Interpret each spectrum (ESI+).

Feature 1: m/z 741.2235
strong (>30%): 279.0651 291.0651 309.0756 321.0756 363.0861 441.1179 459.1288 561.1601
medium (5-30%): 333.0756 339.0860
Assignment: Ion C33H41O19+, likely [M+H]+ of C33H40O19; structure open. Class: Flavonoids. Energy setting: 27.5.
Peak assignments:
- 279.0651: C17H11O4+
- 291.0651: C18H11O4+
- 309.0756: C18H13O5+
- 321.0756: C19H13O5+
- 333.0756: C20H13O5+
- 339.0860: C19H15O6+
- 363.0861: C21H15O6+
- 441.1179: C23H21O9+
- 459.1288: C23H23O10+
- 561.1601: C27H29O13+ (loss of C6H12O6)

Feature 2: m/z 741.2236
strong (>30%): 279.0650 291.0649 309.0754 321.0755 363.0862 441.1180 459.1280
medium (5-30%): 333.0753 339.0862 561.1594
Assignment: Ion C33H41O19+, likely [M+H]+ of C33H40O19; structure open. Class: Flavonoids. Energy setting: 27.5.
Peak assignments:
- 279.0650: C17H11O4+
- 291.0649: C18H11O4+
- 309.0754: C18H13O5+
- 321.0755: C19H13O5+
- 333.0753: C20H13O5+
- 339.0862: C19H15O6+
- 363.0862: C21H15O6+
- 441.1180: C23H21O9+
- 459.1280: C23H23O10+
- 561.1594: C27H29O13+ (loss of C6H12O6)

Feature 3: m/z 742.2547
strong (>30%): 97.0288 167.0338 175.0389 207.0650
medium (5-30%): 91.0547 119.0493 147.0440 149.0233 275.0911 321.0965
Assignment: Ion C33H44NO18+, likely [M+NH4]+ of C33H40O18; structure open. Class: Cinnamic acids and derivatives. Energy setting: 27.5.
Peak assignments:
- 91.0547: C7H7+
- 97.0288: C5H5O2+
- 119.0493: C8H7O+
- 147.0440: C9H7O2+
- 149.0233: C8H5O3+
- 167.0338: C8H7O4+
- 175.0389: C10H7O3+
- 207.0650: C11H11O4+
- 275.0911: C15H15O5+
- 321.0965: C16H17O7+

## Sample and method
Species named by the depositors: Scutellaria barbata
Instrument: Q Exactive
Study: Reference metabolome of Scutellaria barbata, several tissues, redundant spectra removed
